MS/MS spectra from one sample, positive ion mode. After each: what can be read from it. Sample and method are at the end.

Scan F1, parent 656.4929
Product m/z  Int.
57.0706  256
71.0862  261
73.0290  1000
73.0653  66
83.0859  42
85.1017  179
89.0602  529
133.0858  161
Likely formula C33H66O11 ([M+NH4]+, ion C33H70NO11+). Confidence 0.93. tR 43.2 min.
Peak assignments: m/z 57.0706 C4H9+; m/z 71.0862 C5H11+; m/z 73.0290 C3H5O2+; m/z 73.0653 C4H9O+; m/z 83.0859 C6H11+; m/z 85.1017 C6H13+; m/z 89.0602 C4H9O2+; m/z 133.0858 C6H13O3+
Structure candidates for C33H66O11 [M+NH4]+, most likely first: CCCCCCCCCCCCCOCCOCCOCCOCCOCCOCCOCCOCCOCCC(=O)OC, p=0.05; CCCCCCCCCCCCCOCCOCCOCCOCCOCCOCCOCCOCCOCCOC(C)=O, p=0.05; CCCCCCCCCCOCCOCCOCCOCCOCCOCCOCCOCCOCCC(=O)OC(C)(C)C, p=0.03; something else, p=0.87

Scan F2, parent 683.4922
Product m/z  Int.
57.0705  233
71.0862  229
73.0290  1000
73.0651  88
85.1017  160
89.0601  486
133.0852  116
Ion formula C35H71O12+; adduct and structure open. Confidence 0.95. tR 43.2 min.
Peak assignments: m/z 57.0705 C4H9+; m/z 71.0862 C5H11+; m/z 73.0290 C3H5O2+; m/z 73.0651 C4H9O+; m/z 85.1017 C6H13+; m/z 89.0601 C4H9O2+

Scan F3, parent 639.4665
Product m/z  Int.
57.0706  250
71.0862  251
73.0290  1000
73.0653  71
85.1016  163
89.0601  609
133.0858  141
Ion formula C33H67O11+; adduct and structure open. Confidence 0.98. tR 43.2 min.
Peak assignments: m/z 57.0706 C4H9+; m/z 71.0862 C5H11+; m/z 73.0290 C3H5O2+; m/z 73.0653 C4H9O+; m/z 85.1016 C6H13+; m/z 89.0601 C4H9O2+; m/z 133.0858 C6H13O3+

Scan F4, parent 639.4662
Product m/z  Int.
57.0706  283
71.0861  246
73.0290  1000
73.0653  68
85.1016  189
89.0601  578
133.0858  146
Ion formula C33H67O11+; adduct and structure open. Confidence 0.98. tR 43.2 min.
Peak assignments: m/z 57.0706 C4H9+; m/z 71.0861 C5H11+; m/z 73.0290 C3H5O2+; m/z 73.0653 C4H9O+; m/z 85.1016 C6H13+; m/z 89.0601 C4H9O2+; m/z 133.0858 C6H13O3+

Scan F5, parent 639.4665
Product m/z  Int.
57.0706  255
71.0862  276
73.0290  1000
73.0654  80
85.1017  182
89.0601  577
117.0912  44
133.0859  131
Ion formula C33H67O11+; adduct and structure open. Confidence 0.98. tR 43.2 min.
Peak assignments: m/z 57.0706 C4H9+; m/z 71.0862 C5H11+; m/z 73.0290 C3H5O2+; m/z 73.0654 C4H9O+; m/z 85.1017 C6H13+; m/z 89.0601 C4H9O2+; m/z 117.0912 C6H13O2+; m/z 133.0859 C6H13O3+

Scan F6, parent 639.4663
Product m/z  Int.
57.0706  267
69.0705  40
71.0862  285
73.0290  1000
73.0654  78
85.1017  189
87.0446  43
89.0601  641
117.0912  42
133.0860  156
Ion formula C33H67O11+; adduct and structure open. Confidence 0.98. tR 43.2 min.
Peak assignments: m/z 57.0706 C4H9+; m/z 69.0705 C5H9+; m/z 71.0862 C5H11+; m/z 73.0290 C3H5O2+; m/z 73.0654 C4H9O+; m/z 85.1017 C6H13+; m/z 87.0446 C4H7O2+; m/z 89.0601 C4H9O2+; m/z 117.0912 C6H13O2+; m/z 133.0860 C6H13O3+

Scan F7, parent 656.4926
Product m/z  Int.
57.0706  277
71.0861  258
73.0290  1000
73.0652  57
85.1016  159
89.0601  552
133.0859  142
Likely formula C33H66O11 ([M+NH4]+, ion C33H70NO11+). Confidence 0.93. tR 43.2 min.
Peak assignments: m/z 57.0706 C4H9+; m/z 71.0861 C5H11+; m/z 73.0290 C3H5O2+; m/z 73.0652 C4H9O+; m/z 85.1016 C6H13+; m/z 89.0601 C4H9O2+; m/z 133.0859 C6H13O3+
Structure candidates for C33H66O11 [M+NH4]+, most likely first: CCCCCCCCCCCCCOCCOCCOCCOCCOCCOCCOCCOCCOCCC(=O)OC, p=0.05; CCCCCCCCCCCCCOCCOCCOCCOCCOCCOCCOCCOCCOCCOC(C)=O, p=0.05; CCCCCCCCCCOCCOCCOCCOCCOCCOCCOCCOCCOCCC(=O)OC(C)(C)C, p=0.03; something else, p=0.87

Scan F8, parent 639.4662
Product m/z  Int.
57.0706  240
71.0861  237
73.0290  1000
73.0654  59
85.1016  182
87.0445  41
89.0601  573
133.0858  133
Likely formula C33H66O11 ([M+H]+, ion C33H67O11+). Confidence 0.96. tR 43.2 min.
Peak assignments: m/z 57.0706 C4H9+; m/z 71.0861 C5H11+; m/z 73.0290 C3H5O2+; m/z 73.0654 C4H9O+; m/z 85.1016 C6H13+; m/z 87.0445 C4H7O2+; m/z 89.0601 C4H9O2+; m/z 133.0858 C6H13O3+
Structure candidates for C33H66O11 [M+H]+, most likely first: CCCCCCCCCCCCOCCOCCOCCOCCOCCOCCOCCOCCOCCC(=O)OCC, p=0.18; CCCCCCCCCCCCCOCCOCCOCCOCCOCCOCCOCCOCCOCCC(=O)OC, p=0.06; CCCCCCCCCCCCCOCCOCCOCCOCCOCCOCCOCCOCCOCCOC(C)=O, p=0.03; something else, p=0.73

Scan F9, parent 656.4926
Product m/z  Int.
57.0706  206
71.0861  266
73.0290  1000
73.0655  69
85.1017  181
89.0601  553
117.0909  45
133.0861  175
Likely formula C33H66O11 ([M+NH4]+, ion C33H70NO11+). Confidence 0.93. tR 43.3 min.
Peak assignments: m/z 57.0706 C4H9+; m/z 71.0861 C5H11+; m/z 73.0290 C3H5O2+; m/z 73.0655 C4H9O+; m/z 85.1017 C6H13+; m/z 89.0601 C4H9O2+; m/z 117.0909 C6H13O2+; m/z 133.0861 C6H13O3+
Structure candidates for C33H66O11 [M+NH4]+, most likely first: CCCCCCCCCCCCCOCCOCCOCCOCCOCCOCCOCCOCCOCCC(=O)OC, p=0.05; CCCCCCCCCCCCCOCCOCCOCCOCCOCCOCCOCCOCCOCCOC(C)=O, p=0.05; CCCCCCCCCCOCCOCCOCCOCCOCCOCCOCCOCCOCCC(=O)OC(C)(C)C, p=0.03; something else, p=0.87

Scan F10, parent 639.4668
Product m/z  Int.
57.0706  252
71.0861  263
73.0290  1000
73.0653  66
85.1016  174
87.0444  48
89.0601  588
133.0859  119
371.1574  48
Likely formula C33H66O11 ([M+H]+, ion C33H67O11+). Confidence 0.96. tR 43.3 min.
Peak assignments: m/z 57.0706 C4H9+; m/z 71.0861 C5H11+; m/z 73.0290 C3H5O2+; m/z 73.0653 C4H9O+; m/z 85.1016 C6H13+; m/z 87.0444 C4H7O2+; m/z 89.0601 C4H9O2+; m/z 133.0859 C6H13O3+; m/z 371.1574 C14H27O11+
Structure candidates for C33H66O11 [M+H]+, most likely first: CCCCCCCCCCCCOCCOCCOCCOCCOCCOCCOCCOCCOCCC(=O)OCC, p=0.18; CCCCCCCCCCCCCOCCOCCOCCOCCOCCOCCOCCOCCOCCC(=O)OC, p=0.06; CCCCCCCCCCCCCOCCOCCOCCOCCOCCOCCOCCOCCOCCOC(C)=O, p=0.03; something else, p=0.73

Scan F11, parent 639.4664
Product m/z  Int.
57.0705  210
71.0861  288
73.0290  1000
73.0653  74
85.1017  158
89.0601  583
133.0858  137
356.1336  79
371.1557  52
Likely formula C33H66O11 ([M+H]+, ion C33H67O11+). Confidence 0.96. tR 43.3 min.
Peak assignments: m/z 57.0705 C4H9+; m/z 71.0861 C5H11+; m/z 73.0290 C3H5O2+; m/z 73.0653 C4H9O+; m/z 85.1017 C6H13+; m/z 89.0601 C4H9O2+; m/z 133.0858 C6H13O3+; m/z 371.1557 C14H27O11+
Structure candidates for C33H66O11 [M+H]+, most likely first: CCCCCCCCCCCCOCCOCCOCCOCCOCCOCCOCCOCCOCCC(=O)OCC, p=0.18; CCCCCCCCCCCCCOCCOCCOCCOCCOCCOCCOCCOCCOCCC(=O)OC, p=0.06; CCCCCCCCCCCCCOCCOCCOCCOCCOCCOCCOCCOCCOCCOC(C)=O, p=0.03; something else, p=0.73

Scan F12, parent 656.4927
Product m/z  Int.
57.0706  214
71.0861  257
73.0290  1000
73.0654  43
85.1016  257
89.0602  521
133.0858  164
Likely formula C33H66O11 ([M+NH4]+, ion C33H70NO11+). Confidence 0.93. tR 43.3 min.
Peak assignments: m/z 57.0706 C4H9+; m/z 71.0861 C5H11+; m/z 73.0290 C3H5O2+; m/z 73.0654 C4H9O+; m/z 85.1016 C6H13+; m/z 89.0602 C4H9O2+; m/z 133.0858 C6H13O3+
Structure candidates for C33H66O11 [M+NH4]+, most likely first: CCCCCCCCCCCCCOCCOCCOCCOCCOCCOCCOCCOCCOCCC(=O)OC, p=0.05; CCCCCCCCCCCCCOCCOCCOCCOCCOCCOCCOCCOCCOCCOC(C)=O, p=0.05; CCCCCCCCCCOCCOCCOCCOCCOCCOCCOCCOCCOCCC(=O)OC(C)(C)C, p=0.03; something else, p=0.87

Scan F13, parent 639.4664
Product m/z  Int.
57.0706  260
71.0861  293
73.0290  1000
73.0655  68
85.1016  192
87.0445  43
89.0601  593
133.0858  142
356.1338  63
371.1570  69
Likely formula C33H66O11 ([M+H]+, ion C33H67O11+). Confidence 0.96. tR 43.3 min.
Peak assignments: m/z 57.0706 C4H9+; m/z 71.0861 C5H11+; m/z 73.0290 C3H5O2+; m/z 73.0655 C4H9O+; m/z 85.1016 C6H13+; m/z 87.0445 C4H7O2+; m/z 89.0601 C4H9O2+; m/z 133.0858 C6H13O3+; m/z 371.1570 C14H27O11+
Structure candidates for C33H66O11 [M+H]+, most likely first: CCCCCCCCCCCCOCCOCCOCCOCCOCCOCCOCCOCCOCCC(=O)OCC, p=0.18; CCCCCCCCCCCCCOCCOCCOCCOCCOCCOCCOCCOCCOCCC(=O)OC, p=0.06; CCCCCCCCCCCCCOCCOCCOCCOCCOCCOCCOCCOCCOCCOC(C)=O, p=0.03; something else, p=0.73

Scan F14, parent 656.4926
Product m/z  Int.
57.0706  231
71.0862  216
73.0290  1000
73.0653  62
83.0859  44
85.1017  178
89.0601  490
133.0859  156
Likely formula C33H66O11 ([M+NH4]+, ion C33H70NO11+). Confidence 0.93. tR 43.3 min.
Peak assignments: m/z 57.0706 C4H9+; m/z 71.0862 C5H11+; m/z 73.0290 C3H5O2+; m/z 73.0653 C4H9O+; m/z 83.0859 C6H11+; m/z 85.1017 C6H13+; m/z 89.0601 C4H9O2+; m/z 133.0859 C6H13O3+
Structure candidates for C33H66O11 [M+NH4]+, most likely first: CCCCCCCCCCCCCOCCOCCOCCOCCOCCOCCOCCOCCOCCC(=O)OC, p=0.05; CCCCCCCCCCCCCOCCOCCOCCOCCOCCOCCOCCOCCOCCOC(C)=O, p=0.05; CCCCCCCCCCOCCOCCOCCOCCOCCOCCOCCOCCOCCC(=O)OC(C)(C)C, p=0.03; something else, p=0.87

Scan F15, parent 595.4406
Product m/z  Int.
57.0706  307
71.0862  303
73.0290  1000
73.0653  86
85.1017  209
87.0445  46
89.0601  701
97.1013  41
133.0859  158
Ion formula C31H63O10+; adduct and structure open. Confidence 0.97. tR 43.4 min.
Peak assignments: m/z 57.0706 C4H9+; m/z 71.0862 C5H11+; m/z 73.0290 C3H5O2+; m/z 73.0653 C4H9O+; m/z 85.1017 C6H13+; m/z 87.0445 C4H7O2+; m/z 89.0601 C4H9O2+; m/z 97.1013 C7H13+; m/z 133.0859 C6H13O3+

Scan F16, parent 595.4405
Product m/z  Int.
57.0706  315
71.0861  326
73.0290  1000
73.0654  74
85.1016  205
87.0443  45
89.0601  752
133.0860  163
Ion formula C31H63O10+; adduct and structure open. Confidence 0.97. tR 43.4 min.
Peak assignments: m/z 57.0706 C4H9+; m/z 71.0861 C5H11+; m/z 73.0290 C3H5O2+; m/z 73.0654 C4H9O+; m/z 85.1016 C6H13+; m/z 87.0443 C4H7O2+; m/z 89.0601 C4H9O2+; m/z 133.0860 C6H13O3+

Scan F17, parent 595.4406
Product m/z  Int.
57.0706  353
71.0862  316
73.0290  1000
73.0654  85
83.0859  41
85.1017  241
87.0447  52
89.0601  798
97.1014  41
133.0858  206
Ion formula C31H63O10+; adduct and structure open. Confidence 0.97. tR 43.4 min.
Peak assignments: m/z 57.0706 C4H9+; m/z 71.0862 C5H11+; m/z 73.0290 C3H5O2+; m/z 73.0654 C4H9O+; m/z 83.0859 C6H11+; m/z 85.1017 C6H13+; m/z 87.0447 C4H7O2+; m/z 89.0601 C4H9O2+; m/z 97.1014 C7H13+; m/z 133.0858 C6H13O3+

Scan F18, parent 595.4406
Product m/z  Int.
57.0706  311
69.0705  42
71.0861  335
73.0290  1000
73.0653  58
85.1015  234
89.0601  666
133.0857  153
Ion formula C31H63O10+; adduct and structure open. Confidence 0.97. tR 43.4 min.
Peak assignments: m/z 57.0706 C4H9+; m/z 69.0705 C5H9+; m/z 71.0861 C5H11+; m/z 73.0290 C3H5O2+; m/z 73.0653 C4H9O+; m/z 85.1015 C6H13+; m/z 89.0601 C4H9O2+; m/z 133.0857 C6H13O3+

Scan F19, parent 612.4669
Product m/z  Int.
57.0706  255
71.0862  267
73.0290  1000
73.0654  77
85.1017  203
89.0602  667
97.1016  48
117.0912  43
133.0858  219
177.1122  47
Likely formula C31H62O10 ([M+NH4]+, ion C31H66NO10+). Confidence 0.97. tR 43.4 min.
Peak assignments: m/z 57.0706 C4H9+; m/z 71.0862 C5H11+; m/z 73.0290 C3H5O2+; m/z 73.0654 C4H9O+; m/z 85.1017 C6H13+; m/z 89.0602 C4H9O2+; m/z 97.1016 C7H13+; m/z 117.0912 C6H13O2+; m/z 133.0858 C6H13O3+; m/z 177.1122 C8H17O4+

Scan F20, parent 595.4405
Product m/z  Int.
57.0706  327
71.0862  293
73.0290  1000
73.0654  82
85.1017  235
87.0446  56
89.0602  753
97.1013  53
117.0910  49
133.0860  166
Ion formula C31H63O10+; adduct and structure open. Confidence 0.97. tR 43.4 min.
Peak assignments: m/z 57.0706 C4H9+; m/z 71.0862 C5H11+; m/z 73.0290 C3H5O2+; m/z 73.0654 C4H9O+; m/z 85.1017 C6H13+; m/z 87.0446 C4H7O2+; m/z 89.0602 C4H9O2+; m/z 97.1013 C7H13+; m/z 117.0910 C6H13O2+; m/z 133.0860 C6H13O3+

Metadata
Source given for the study: environmental samples
Method: carbonyl derivatization
Material: fracking fluid
Data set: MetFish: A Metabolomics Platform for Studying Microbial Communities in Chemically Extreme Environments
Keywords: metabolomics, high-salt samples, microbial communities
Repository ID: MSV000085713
